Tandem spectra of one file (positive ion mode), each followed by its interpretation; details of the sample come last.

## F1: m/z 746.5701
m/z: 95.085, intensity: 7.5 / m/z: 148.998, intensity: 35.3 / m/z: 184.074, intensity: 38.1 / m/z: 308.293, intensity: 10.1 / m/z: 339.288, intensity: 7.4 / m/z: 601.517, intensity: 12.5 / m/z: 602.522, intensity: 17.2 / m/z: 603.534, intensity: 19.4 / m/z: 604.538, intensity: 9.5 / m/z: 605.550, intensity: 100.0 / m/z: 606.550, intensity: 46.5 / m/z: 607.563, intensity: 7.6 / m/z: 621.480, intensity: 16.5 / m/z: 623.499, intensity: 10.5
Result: Composition C41H81NO8P+; not identified further. Likely class: Glycerophospholipids. Estimated probability 0.99. Elutes at 9.5 min.
Peak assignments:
623.499 C34H72O7P+
605.550 C39H73O4+
603.534 C39H71O4+
601.517 C39H69O4+
339.288 C21H39O3+
184.074 C5H15NO4P+
95.085 C7H11+

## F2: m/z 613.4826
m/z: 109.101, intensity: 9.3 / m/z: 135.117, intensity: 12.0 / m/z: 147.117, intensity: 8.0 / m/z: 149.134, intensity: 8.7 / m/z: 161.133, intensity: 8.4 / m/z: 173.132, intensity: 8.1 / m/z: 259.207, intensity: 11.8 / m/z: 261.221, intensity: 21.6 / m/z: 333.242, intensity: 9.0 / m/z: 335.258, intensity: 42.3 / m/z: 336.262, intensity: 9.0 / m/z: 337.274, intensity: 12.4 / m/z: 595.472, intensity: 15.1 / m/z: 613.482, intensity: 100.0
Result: C39H65O5+; most likely C39H64O5 as [M+H]+. No structure assigned. Estimated probability 0.95. Elutes at 9.6 min.
Peak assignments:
613.482 C39H65O5+ (precursor)
595.472 C39H63O4+
337.274 C21H37O3+
335.258 C21H35O3+
333.242 C21H33O3+
261.221 C18H29O+
259.207 C18H27O+
173.132 C13H17+
161.133 C12H17+
147.117 C11H15+
135.117 C10H15+
109.101 C8H13+

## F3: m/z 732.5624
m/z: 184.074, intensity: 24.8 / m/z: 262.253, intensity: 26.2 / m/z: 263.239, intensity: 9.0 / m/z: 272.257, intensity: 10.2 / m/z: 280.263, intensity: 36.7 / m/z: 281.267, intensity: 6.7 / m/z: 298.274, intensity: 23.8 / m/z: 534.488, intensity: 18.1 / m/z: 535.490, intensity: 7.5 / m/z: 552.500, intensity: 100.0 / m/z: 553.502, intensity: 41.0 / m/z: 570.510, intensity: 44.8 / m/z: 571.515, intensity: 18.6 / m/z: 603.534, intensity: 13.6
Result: C40H78NO10+; most likely C40H77NO10 as [M+H]+. No structure assigned. Likely class: Sphingolipids. Estimated probability 0.98. Elutes at 9.7 min.
Peak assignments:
603.534 C39H71O4+
570.510 C34H68NO5+
552.500 C34H66NO4+
534.488 C34H64NO3+
298.274 C18H36NO2+
280.263 C18H34NO+
262.253 C18H32N+
184.074 C9H12O4+•

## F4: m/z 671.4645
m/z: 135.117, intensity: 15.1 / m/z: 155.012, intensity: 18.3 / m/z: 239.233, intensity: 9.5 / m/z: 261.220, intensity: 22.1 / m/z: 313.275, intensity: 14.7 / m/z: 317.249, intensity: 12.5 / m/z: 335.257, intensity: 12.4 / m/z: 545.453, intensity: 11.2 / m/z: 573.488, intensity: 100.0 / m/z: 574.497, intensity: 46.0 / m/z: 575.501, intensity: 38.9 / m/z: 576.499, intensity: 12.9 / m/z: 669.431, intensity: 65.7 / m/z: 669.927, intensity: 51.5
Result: C37H68O8P+; most likely C37H67O8P as [M+H]+. No structure assigned. Likely class: Glycerophospholipids. Estimated probability 0.93. Elutes at 9.8 min.
Peak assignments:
575.501 C37H67O4+
574.497 C37H66O4+•
573.488 C37H65O4+
335.257 C21H35O3+
313.275 C19H37O3+
135.117 C10H15+

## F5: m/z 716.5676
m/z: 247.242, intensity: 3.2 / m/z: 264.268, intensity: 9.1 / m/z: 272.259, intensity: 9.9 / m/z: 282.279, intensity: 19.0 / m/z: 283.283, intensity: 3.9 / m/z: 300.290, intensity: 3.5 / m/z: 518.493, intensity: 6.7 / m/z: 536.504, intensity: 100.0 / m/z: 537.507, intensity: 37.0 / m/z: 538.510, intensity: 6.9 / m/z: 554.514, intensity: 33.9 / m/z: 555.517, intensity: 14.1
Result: C40H78NO9+; most likely C40H77NO9 as [M+H]+. No structure assigned. Likely class: Sphingolipids. Estimated probability 0.99. Elutes at 10.1 min.
Peak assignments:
554.514 C34H68NO4+
536.504 C34H66NO3+
518.493 C34H64NO2+
282.279 C18H36NO+
272.259 C16H34NO2+
264.268 C18H34N+

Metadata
Source given for the study: food metagenome
Acquired on: maXis
Run details: method: C18 RP-UHPLC, positive mode, Bruker maXis Impact; setting: food; material: fig; food type: Fig_raw; extract: ethanol
Project: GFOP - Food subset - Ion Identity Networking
Tags: GFOP, Food, FoodOmics, untargeted metabolomics
